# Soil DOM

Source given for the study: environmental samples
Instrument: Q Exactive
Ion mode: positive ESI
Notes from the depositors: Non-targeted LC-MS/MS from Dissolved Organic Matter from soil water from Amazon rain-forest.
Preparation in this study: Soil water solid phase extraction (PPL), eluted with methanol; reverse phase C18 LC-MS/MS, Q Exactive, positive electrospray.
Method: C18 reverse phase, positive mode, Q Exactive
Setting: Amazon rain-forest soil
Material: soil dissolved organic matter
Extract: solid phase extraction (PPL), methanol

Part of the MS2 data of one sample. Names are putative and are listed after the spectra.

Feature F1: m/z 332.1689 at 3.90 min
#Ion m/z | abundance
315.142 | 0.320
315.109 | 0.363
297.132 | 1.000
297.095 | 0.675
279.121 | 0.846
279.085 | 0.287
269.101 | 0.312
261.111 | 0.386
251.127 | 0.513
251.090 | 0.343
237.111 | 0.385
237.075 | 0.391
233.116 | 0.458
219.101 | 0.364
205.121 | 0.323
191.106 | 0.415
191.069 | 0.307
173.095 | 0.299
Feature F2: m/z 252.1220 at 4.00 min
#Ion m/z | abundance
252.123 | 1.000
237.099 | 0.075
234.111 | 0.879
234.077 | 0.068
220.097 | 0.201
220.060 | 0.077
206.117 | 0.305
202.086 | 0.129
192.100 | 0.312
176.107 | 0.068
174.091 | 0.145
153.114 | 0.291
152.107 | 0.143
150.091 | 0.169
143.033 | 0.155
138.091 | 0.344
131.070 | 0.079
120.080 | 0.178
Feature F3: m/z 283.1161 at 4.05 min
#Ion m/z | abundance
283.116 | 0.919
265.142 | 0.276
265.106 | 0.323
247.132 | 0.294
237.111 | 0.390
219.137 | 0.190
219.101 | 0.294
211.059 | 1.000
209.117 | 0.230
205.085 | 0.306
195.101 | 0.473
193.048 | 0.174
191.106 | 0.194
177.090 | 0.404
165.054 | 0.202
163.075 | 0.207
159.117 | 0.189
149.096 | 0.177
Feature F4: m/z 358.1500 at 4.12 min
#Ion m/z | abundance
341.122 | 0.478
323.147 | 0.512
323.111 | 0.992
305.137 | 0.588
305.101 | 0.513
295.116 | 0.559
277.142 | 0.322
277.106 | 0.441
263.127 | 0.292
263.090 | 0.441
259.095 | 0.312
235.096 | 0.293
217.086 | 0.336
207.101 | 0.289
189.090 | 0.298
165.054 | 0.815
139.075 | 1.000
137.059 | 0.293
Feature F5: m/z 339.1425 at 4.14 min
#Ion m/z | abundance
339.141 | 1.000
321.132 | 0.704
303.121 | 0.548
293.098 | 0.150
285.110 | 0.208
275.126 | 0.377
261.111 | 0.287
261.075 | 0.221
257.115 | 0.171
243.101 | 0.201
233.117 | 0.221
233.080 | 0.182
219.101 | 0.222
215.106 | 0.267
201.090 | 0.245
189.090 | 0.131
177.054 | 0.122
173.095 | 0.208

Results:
F1 (332.1689): Likely formula C15H22O7 ([M+NH4]+, ion C15H26NO7+). Estimated probability 0.98.
Peaks: 173.095 C12H13O+; 191.106 C12H15O2+; 205.121 C13H17O2+; 219.101 C13H15O3+; 233.116 C14H17O3+ (loss of CH9NO4); 237.075 C12H13O5+ (loss of C3H13NO2); 237.111 C13H17O4+ (loss of C2H9NO3); 251.090 C13H15O5+ (loss of C2H11NO2); 251.127 C14H19O4+ (loss of CH7NO3); 261.111 C15H17O4+ (loss of H9NO3); 269.101 C13H17O6+ (loss of C2H9NO); 279.121 C15H19O5+ (loss of 2 H2O + NH3); 297.132 C15H21O6+ (loss of H2O + NH3); 315.142 C15H23O7+ (loss of NH3)
F2 (252.1220): Composition C13H18NO4+; not identified further.
Peaks: 120.080 C8H10N+; 131.070 C6H11O3+; 138.091 C8H12NO+; 143.033 C6H7O4+; 150.091 C9H12NO+; 152.107 C9H14NO+; 174.091 C11H12NO+ (loss of C2H6O3); 202.086 C12H12NO2+ (loss of CH6O2); 206.117 C12H16NO2+ (loss of CH2O2); 220.097 C12H14NO3+ (loss of CH4O); 234.111 C13H16NO3+ (loss of H2O); 252.123 precursor
F3 (283.1161): Composition C14H19O6+; not identified further. Estimated probability 0.99.
Peaks: 149.096 C10H13O+; 159.117 C12H15+; 163.075 C10H11O2+; 165.054 C9H9O3+; 177.090 C11H13O2+; 191.106 C12H15O2+ (loss of C2H4O4); 193.048 C10H9O4+ (loss of C4H10O2); 195.101 C11H15O3+ (loss of C3H4O3); 205.085 C12H13O3+ (loss of C2H6O3); 209.117 C12H17O3+ (loss of C2H2O3); 211.059 C10H11O5+ (loss of C4H8O); 219.101 C13H15O3+ (loss of CH2O2 + H2O); 237.111 C13H17O4+ (loss of CH2O2); 265.106 C14H17O5+ (loss of H2O); 283.116 precursor
F4 (358.1500): Likely formula C16H20O8 ([M+NH4]+, ion C16H24NO8+).
Peaks: 137.059 C8H9O2+; 139.075 C8H11O2+; 165.054 C9H9O3+; 189.090 C12H13O2+; 207.101 C12H15O3+; 217.086 C13H13O3+; 235.096 C13H15O4+; 259.095 C15H15O4+ (loss of CH9NO4); 263.090 C14H15O5+ (loss of C2H9NO3); 263.127 C15H19O4+ (loss of CH5NO4); 277.106 C15H17O5+ (loss of CH7NO3); 295.116 C15H19O6+ (loss of CH5NO2); 305.101 C16H17O6+ (loss of 2 H2O + NH3); 323.111 C16H19O7+ (loss of H2O + NH3); 341.122 C16H21O8+ (loss of NH3)
F5 (339.1425): Likely formula C17H22O7 ([M+H]+, ion C17H23O7+).
Peaks: 173.095 C12H13O+; 177.054 C10H9O3+; 189.090 C12H13O2+; 201.090 C13H13O2+; 215.106 C14H15O2+; 219.101 C13H15O3+; 233.080 C13H13O4+; 233.117 C14H17O3+; 243.101 C15H15O3+ (loss of C2H8O4); 261.075 C14H13O5+ (loss of C3H10O2); 261.111 C15H17O4+ (loss of C2H6O3); 275.126 C16H19O4+ (loss of CH2O2 + H2O); 285.110 C17H17O4+ (loss of 3 H2O); 303.121 C17H19O5+ (loss of 2 H2O); 321.132 C17H21O6+ (loss of H2O); 339.141 precursor
